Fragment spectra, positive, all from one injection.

{"id": "F1", "precursor_mz": 232.0970, "precursor_charge": "1+", "mz": [72.0811,73.0844,74.0603,86.0966,132.1019,145.0649,158.0602,159.0806,169.0648,186.0914,187.0951,187.1228,204.1023,232.0970], "abundance": [62,4,7,10,6,4,12,19,4,77,11,8,4,100], "ion": ["","","C3H8NO+","","","C10H9O+ (loss of C3H5NO2)","C10H8NO+ (loss of C3H6O2)","C11H11O+ (loss of C2H3NO2)","C12H9O+ (loss of CH5NO2)","C12H12NO+ (loss of CH2O2)","","","C12H14NO2+ (loss of CO)","C13H14NO3+ (precursor)"]}
ID: The ion is C13H14NO3+. (p = 0.98). Retention time: 1.3 min.

{"id": "F2", "precursor_mz": 248.0913, "precursor_charge": "1+", "mz": [70.0655,84.0810,86.0966,119.0492,123.0441,134.0601,147.0440,165.0548,202.0863,203.0899,230.0935,248.0878], "abundance": [7,5,11,8,18,5,9,20,100,14,5,4], "ion": ["C4H8N+","C5H10N+","","C8H7O+","C7H7O2+","C8H8NO+","C9H7O2+","C9H9O3+ (loss of C4H5NO)","C12H12NO2+ (loss of CH2O2)","","",""]}
ID: C13H14NO4+; most likely C13H13NO4 as [M+H]+. No structure assigned. (p = 0.85). Retention time: 1.3 min.
Structure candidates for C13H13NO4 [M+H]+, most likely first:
- 2-(but-2-ynoylamino)-3-(4-hydroxyphenyl)propanoic acid, CC#CC(=O)NC(Cc1ccc(O)cc1)C(=O)O (40%)
- other (60%)

{"id": "F3", "precursor_mz": 198.0763, "precursor_charge": "1+", "mz": [74.0967,81.0701,100.0756,108.0809,125.0025,126.0550,134.0966,136.0758,137.0596,137.0794,140.0468,152.0707,153.0748,154.0864,155.0898,180.0656,181.0690,198.0763], "abundance": [11,4,5,26,4,41,5,48,5,5,5,58,5,100,11,50,5,29], "ion": ["","C6H9+","C5H10NO+ (loss of C4H2O3)","C7H10N+ (loss of C2H2O4)","","C6H8NO2+ (loss of C3H4O2)","","C8H10NO+ (loss of CH2O3)","C8H9O2+ (loss of CH3NO2)","","","C8H10NO2+ (loss of CH2O2)","","C8H12NO2+ (loss of CO2)","","C9H10NO3+ (loss of H2O)","","C9H12NO4+ (precursor)"]}
ID: C9H12NO4+; most likely C9H11NO4 as [M+H]+. No structure assigned. (p = 0.92). Retention time: 1.3 min.

{"id": "F4", "precursor_mz": 289.1400, "precursor_charge": "1+", "mz": [70.0655,72.0811,74.0604,84.0446,84.0810,86.0966,103.0543,116.0707,118.0863,120.0810,130.0500,130.0862,131.0495,131.0817,132.1019,140.0344,143.1181,152.0707,156.1023,159.0767,172.0607,184.0971,185.1008,189.1233,229.1183,243.1336,247.1292,271.1291], "abundance": [16,88,7,21,15,20,5,6,35,8,100,12,6,7,8,11,5,9,13,12,15,47,5,6,5,13,5,5], "ion": ["C4H8N+","C4H10N+","C3H8NO+","C4H6NO+","C5H10N+","C5H12N+","C8H7+","C5H10NO2+","C5H12NO2+","C8H10N+","C5H8NO3+","C6H12NO2+","C9H7O+","C5H11N2O2+","C6H14NO2+","C6H6NO3+","C7H15N2O+","C8H10NO2+","C8H14NO2+","C6H11N2O3+","C7H10NO4+","C9H14NO3+","","C8H17N2O3+","C10H17N2O4+ (loss of C2H4O2)","C11H19N2O4+ (loss of CH2O2)","C10H19N2O5+ (loss of C2H2O)","C12H19N2O5+ (loss of H2O)"]}
ID: C12H21N2O6+; most likely C12H20N2O6 as [M+H]+. No structure assigned. Class: Carboxylic acids and derivatives. (p = 0.95). Retention time: 1.3 min.
Structure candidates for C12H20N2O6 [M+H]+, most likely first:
- CC(=O)NC(CCC(=O)NC(C(=O)O)C(C)C)C(=O)O (in silico) (22%)
- other (78%)

{"id": "F5", "precursor_mz": 259.0745, "precursor_charge": "1+", "mz": [70.0655,72.0811,84.0809,86.0966,100.0756,114.0374,142.0322,143.0359,170.0273,191.0492,199.0540,232.0720,241.0640,241.0972,242.0651,259.0759], "abundance": [8,11,9,14,5,6,100,6,18,6,4,8,29,7,4,10], "ion": ["C4H8N+","C4H10N+","C5H10N+","C5H12N+","C5H10NO+","C5H8NS+","C6H8NOS+","","C7H8NO2S+ (loss of C3H7NO2)","C6H11N2O3S+ (loss of C4H4O)","C8H11N2O2S+ (loss of C2H4O2)","","C10H13N2O3S+ (loss of H2O)","","","C10H15N2O4S+ (precursor)"]}
ID: The ion is C10H15N2O4S+. (p = 0.99). Retention time: 1.3 min.

{"id": "F6", "precursor_mz": 347.1815, "precursor_charge": "1+", "mz": [70.0655,72.0811,74.0605,84.0446,84.0809,86.0603,86.0966,102.0550,105.0702,116.0707,118.0863,126.0915,132.1021,169.1339,171.0772,183.1131,186.1126,189.0873,197.1283,199.1806,201.1235,211.1440,217.1543,227.1754,229.1185,230.1221,232.1178,347.1856], "abundance": [29,100,5,9,13,7,61,12,6,13,10,54,8,8,5,15,13,7,6,17,31,6,6,6,41,6,9,6], "ion": ["C4H8N+","C4H10N+","C3H8NO+","C4H6NO+","C5H10N+","C4H8NO+","C5H12N+","C4H8NO2+","C8H9+","C5H10NO2+","C5H12NO2+","C7H12NO+","C6H14NO2+","C9H17N2O+","C7H11N2O3+","C9H15N2O2+","C9H16NO3+","C7H13N2O4+","C10H17N2O2+","C11H23N2O+","C9H17N2O3+","C11H19N2O2+","C10H21N2O3+","C12H23N2O2+","C10H17N2O4+","","C10H18NO5+","C15H27N2O7+ (precursor)"]}
ID: C15H27N2O7+; most likely C15H26N2O7 as [M+H]+. No structure assigned. (p = 0.95). Retention time: 1.3 min.

{"id": "F7", "precursor_mz": 678.2755, "precursor_charge": "1+", "mz": [70.0655,74.0604,84.0444,85.0286,86.0967,129.0654,130.0504,171.0762,216.0985,217.0825,247.1111,331.1252,432.1721], "abundance": [88,30,10,9,9,4,4,4,17,13,100,10,12], "ion": ["C4H8N+","C3H8NO+","C4H6NO+","C4H5O2+","C5H12N+","C5H9N2O2+","C5H8NO3+","C7H11N2O3+","","","","","C16H26N5O9+"]}
ID: C26H44N7O12S+; most likely C26H43N7O12S as [M+H]+. No structure assigned. (p = 0.97). Retention time: 1.4 min.

{"id": "F8", "precursor_mz": 336.2274, "precursor_charge": "1+", "mz": [70.0655,72.0811,84.0809,86.0965,107.0492,114.0915,116.0706,129.1022,130.0865,143.0815,149.0600,191.0848,206.1177,207.1217,336.2279], "abundance": [21,15,14,19,11,5,5,7,6,10,4,5,100,11,62], "ion": ["C4H8N+","C4H10N+","C5H10N+","C5H12N+","C7H7O+","C6H12NO+","C5H10NO2+","C6H13N2O+","C6H12NO2+","C6H11N2O2+","C9H9O2+","","C12H16NO2+","","C18H30N3O3+ (precursor)"]}
ID: C18H30N3O3+; most likely C18H29N3O3 as [M+H]+. No structure assigned. (p = 0.75). Retention time: 1.4 min.
Structure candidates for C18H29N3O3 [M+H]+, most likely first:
- CC(=O)NCCCCNCCCNC(=O)CCc1ccc(O)cc1 (in silico) (15%)
- CC(=O)NCCCNCCCCNC(=O)CCc1ccc(O)cc1 (in silico) (3%)
- other (82%)

{"id": "F9", "precursor_mz": 286.1754, "precursor_charge": "1+", "mz": [70.0655,71.0688,84.0809,86.0966,116.0707,127.0866,128.0706,128.0901,132.1019,142.1228,155.0457,155.0816,229.1547,286.1755], "abundance": [100,4,7,29,10,81,5,5,5,9,4,52,14,14], "ion": ["C4H8N+","","C5H10N+","C5H12N+","C5H10NO2+","C6H11N2O+","","","C6H14NO2+","","","C7H11N2O2+","C11H21N2O3+ (loss of C2H3NO)","C13H24N3O4+ (precursor)"]}
ID: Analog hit: diprotin A | CCC(C)C(N)C(=O)N1CCCC1C(=O)NC(C(=O)O)C(C)CC | [M+H]+ | delta -56.0626 | -C4H8. So [M+H]+ of C13H23N3O4. The scaffold is a hypothesis. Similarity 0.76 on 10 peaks. Retention time: 1.5 min.

{"id": "F10", "precursor_mz": 314.0768, "precursor_charge": "1+", "mz": [86.0966,120.0809,149.0599,225.0663,252.0769,253.0801,278.0558,296.0663,297.0694,314.0768], "abundance": [4,4,12,8,100,17,11,29,5,35], "ion": ["","","C9H9O2+","C13H9N2O2+ (loss of C2H3NO3)","C14H10N3O2+ (loss of CH2O3)","","C15H8N3O3+ (loss of 2 H2O)","C15H10N3O4+ (loss of H2O)","","C15H12N3O5+ (precursor)"]}
ID: C15H12N3O5+; most likely C15H11N3O5 as [M+H]+. No structure assigned. (p = 0.96). Retention time: 1.6 min.

{"id": "F11", "precursor_mz": 401.2402, "precursor_charge": "1+", "mz": [70.0655,86.0966,100.0758,145.0973,173.0923,229.1549,230.1583], "abundance": [81,5,7,7,5,100,12], "ion": ["C4H8N+","C5H12N+","C5H10NO+","C6H13N2O2+","C7H13N2O3+","C11H21N2O3+",""]}
ID: C18H33N4O6+; most likely C18H32N4O6 as [M+H]+. No structure assigned. (p = 0.96). Retention time: 1.6 min.

{"id": "F12", "precursor_mz": 308.1961, "precursor_charge": "1+", "mz": [70.0655,72.0811,74.0604,84.0446,84.0809,86.0966,110.0713,116.0707,120.0809,129.1022,130.0500,130.0863,137.1074,156.0768,177.0548,189.0742,201.1229,205.1699,211.1055,220.1812,221.1651,246.1967,262.1908,264.2068,265.2122,266.1862,267.1910,308.1962], "abundance": [7,3,1,2,5,9,2,2,3,1,3,1,3,1,4,1,1,2,2,7,5,1,1,11,2,6,1,100], "ion": ["C4H8N+","C4H10N+","C3H8NO+","C4H6NO+","C5H10N+","C5H12N+","C5H8N3+","C5H10NO2+","C8H10N+","C6H13N2O+","C5H8NO3+","C6H12NO2+","C8H13N2+","C6H10N3O2+","C10H9O3+","","C9H17N2O3+","C13H21N2+","","C13H22N3+ (loss of C3H4O3)","C13H21N2O+ (loss of C3H5NO2)","C15H24N3+ (loss of CH2O3)","C15H24N3O+ (loss of CH2O2)","C15H26N3O+ (loss of CO2)","","C14H24N3O2+ (loss of C2H2O)","","C16H26N3O3+ (precursor)"]}
ID: The ion is C16H26N3O3+. (p = 0.99). Retention time: 1.6 min.

{"id": "F13", "precursor_mz": 233.1503, "precursor_charge": "1+", "mz": [56.0501,60.0449,70.0290,70.0655,72.0811,74.0603,84.0810,86.0966,87.0555,87.0999,120.0810,132.1024,146.1176,147.1216,156.1384,158.0607,159.0803,172.1123,173.1286,174.1317,174.1489,186.0916,187.1228,188.0724,201.1239,215.1373,216.1592,233.1499], "abundance": [4,34,6,8,10,14,14,82,6,6,7,4,100,8,12,4,5,6,43,5,18,23,4,6,5,4,6,15], "ion": ["C3H6N+","C2H6NO+","","C4H8N+","C4H10N+","C3H8NO+","C5H10N+","C5H12N+","C3H7N2O+","","","C6H14NO2+","C7H16NO2+ (loss of C3H5NO2)","","","","","","C8H17N2O2+ (loss of C2H4O2)","","","","","","C9H17N2O3+ (loss of CH4O)","","","C10H21N2O4+ (precursor)"]}
ID: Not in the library, but it fragments like Ser-Ile (CCC(C)C(NC(=O)C(N)CO)C(=O)O) offset by +14.0157 = +CH2. That gives C10H20N2O4 ([M+H]+). The scaffold is a hypothesis. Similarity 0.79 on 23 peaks. Retention time: 1.7 min.

{"id": "F14", "precursor_mz": 409.2095, "precursor_charge": "1+", "mz": [72.0811,86.0966,110.0713,118.0862,136.0758,137.0793,143.1180,171.1129,200.1395,222.0763,239.1028,240.1059], "abundance": [12,22,6,5,100,8,23,5,7,6,31,4], "ion": ["C4H10N+","C5H12N+","C5H8N3+","C5H12NO2+","C8H10NO+","","C7H15N2O+","C8H15N2O2+","C9H18N3O2+","C11H12NO4+","C11H15N2O4+",""]}
ID: C19H29N4O6+; most likely C19H28N4O6 as [M+H]+. No structure assigned. (p = 0.92). Retention time: 1.7 min.

{"id": "F15", "precursor_mz": 397.1971, "precursor_charge": "1+", "mz": [60.0449,70.0655,72.0811,74.0604,84.0446,84.0809,86.0965,102.0550,110.0714,116.0707,120.0808,129.1024,130.0863,136.0762,150.0915,152.1072,166.0862,168.1020,186.1125,187.1439,198.0912,229.1545,244.0962,315.1696,343.1657,344.1693,361.1766,379.1877], "abundance": [8,50,43,7,17,29,33,11,15,20,43,8,7,8,62,14,16,11,45,12,6,19,9,9,100,24,7,7], "ion": ["C2H6NO+","C4H8N+","C4H10N+","C3H8NO+","C4H6NO+","C5H10N+","C5H12N+","C4H8NO2+","","C5H10NO2+","C8H10N+","C6H13N2O+","C6H12NO2+","C8H10NO+","C9H12NO+","C9H14NO+","C9H12NO2+","C9H14NO2+","C9H16NO3+","C9H19N2O2+","C13H12NO+","C11H21N2O3+","","C18H23N2O3+ (loss of CH6O4)","C19H23N2O4+ (loss of 3 H2O)","","C19H25N2O5+ (loss of 2 H2O)","C19H27N2O6+ (loss of H2O)"]}
ID: C19H29N2O7+; most likely C19H28N2O7 as [M+H]+. No structure assigned. (p = 0.92). Retention time: 1.7 min.

{"id": "F16", "precursor_mz": 210.1290, "precursor_charge": "1+", "mz": [70.0655,71.0688,123.0604,149.0599,163.0918,192.1185,210.1290], "abundance": [13,1,2,1,2,2,100], "ion": ["C4H8N+","","C8H8F+ (loss of C4H9NO)","","C11H12F+ (loss of CH5NO)","C12H15FN+ (loss of H2O)","C12H17FNO+ (precursor)"]}
ID: C12H17FNO+; most likely C12H16FNO as [M+H]+. No structure assigned. (p = 0.92). Retention time: 1.7 min.
Structure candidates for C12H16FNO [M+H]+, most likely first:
- [(3S,4R)-4-(4-fluorophenyl)piperidin-3-yl]methanol, OCC1CNCCC1c1ccc(F)cc1 (18%)
- other (82%)

{"id": "F17", "precursor_mz": 492.2096, "precursor_charge": "1+", "mz": [70.0655,72.0811,84.0810,86.0966,87.0554,87.0998,88.0394,116.0707,120.0809,136.0757,143.0452,147.0765,150.0587,159.0918,184.0718,185.0561,201.1236,202.0822,212.0668,217.1180,230.0774,244.1293,245.1860,263.1421,343.1616], "abundance": [25,7,6,100,6,7,6,8,6,5,5,6,5,5,13,7,6,13,4,6,36,18,8,9,17], "ion": ["C4H8N+","C4H10N+","C5H10N+","C5H12N+","C3H7N2O+","","C3H6NO2+","C5H10NO2+","C8H10N+","C8H10NO+","C5H7N2O3+","C5H11N2O3+","C5H12NO2S+","C10H11N2+","C7H10N3O3+","C7H9N2O4+","C9H17N2O3+","C7H12N3O4+","C8H10N3O4+","C9H17N2O4+","C8H12N3O5+","C10H18N3O4+","C12H25N2O3+","","C14H23N4O6+"]}
ID: C19H34N5O8S+; most likely C19H33N5O8S as [M+H]+. No structure assigned. (p = 0.98). Retention time: 1.8 min.
Structure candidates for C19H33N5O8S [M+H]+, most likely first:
- CCC(C)C(NC(=O)C(CC(=O)O)NC(=O)C(N)CC(N)=O)C(=O)NC(CCSC)C(=O)O (in silico) (8%)
- CCC(C)C(NC(=O)C(CC(N)=O)NC(=O)C(N)CC(=O)O)C(=O)NC(CCSC)C(=O)O (in silico) (3%)
- other (89%)

{"id": "F18", "precursor_mz": 439.2665, "precursor_charge": "1+", "mz": [86.0965,110.0713,111.0747,122.0713,138.0662,143.1179,150.0662,167.0928,171.1129,195.0877,196.0911,290.1607,308.1711,421.2559,439.2665], "abundance": [6,100,4,4,4,10,4,15,5,71,6,18,16,5,21], "ion": ["C5H12N+","C5H8N3+","","C6H8N3+","C6H8N3O+","C7H15N2O+","C7H8N3O+","C7H11N4O+","C8H15N2O2+","C8H11N4O2+","","C14H20N5O2+","C14H22N5O3+","C20H33N6O4+ (loss of H2O)","C20H35N6O5+ (precursor)"]}
ID: C20H35N6O5+; most likely C20H34N6O5 as [M+H]+. No structure assigned. (p = 0.99). Retention time: 1.8 min.

{"id": "F19", "precursor_mz": 530.2855, "precursor_charge": "1+", "mz": [70.0655,72.0811,84.0446,84.0810,86.0966,87.0554,110.0714,129.1022,144.0656,169.1336,170.1373,187.1077,189.0872,197.1285,198.1321,217.1548,226.0827,229.1549,243.1093,296.1234,300.1297,314.2068,315.2107], "abundance": [100,19,5,5,13,4,5,5,7,73,6,7,6,51,5,7,6,5,7,10,4,45,8], "ion": ["C4H8N+","C4H10N+","C4H6NO+","C5H10N+","C5H12N+","C3H7N2O+","C5H8N3+","C6H13N2O+","C6H10NO3+","C9H17N2O+","","C8H15N2O3+","C7H13N2O4+","C10H17N2O2+","","C10H21N2O3+","C9H12N3O4+","C11H21N2O3+","C9H15N4O4+","C13H18N3O5+","","C15H28N3O4+",""]}
ID: C23H40N5O9+; most likely C23H39N5O9 as [M+H]+. No structure assigned. Class: Polypeptides. (p = 0.95). Retention time: 1.8 min.

{"id": "F20", "precursor_mz": 460.2382, "precursor_charge": "1+", "mz": [70.0655,72.0811,74.0604,84.0810,86.0966,87.0554,87.0999,88.0394,110.0714,116.0707,143.0453,184.0718,185.0560,201.1236,202.0822,212.0666,213.0510,215.1396,230.0773,231.1705,235.0804,284.1237,343.1617,348.1646], "abundance": [21,23,4,6,100,8,4,10,4,7,5,12,8,8,14,4,4,6,40,13,5,5,17,6], "ion": ["C4H8N+","C4H10N+","C3H8NO+","C5H10N+","C5H12N+","C3H7N2O+","","C3H6NO2+","C5H8N3+","C5H10NO2+","C5H7N2O3+","C7H10N3O3+","C7H9N2O4+","C9H17N2O3+","C7H12N3O4+","C8H10N3O4+","C8H9N2O5+","C10H19N2O3+","C8H12N3O5+","C11H23N2O3+","C9H15O7+","C12H18N3O5+","C14H23N4O6+","C15H26NO8+"]}
ID: C19H34N5O8+; most likely C19H33N5O8 as [M+H]+. No structure assigned. (p = 0.98). Retention time: 1.8 min.

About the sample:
Species: Mus musculus
Instrument: QExactive
Sample: strain: DBA/2J; material: feces; time: 1 week
Data set: Mouse Paroxetine administration
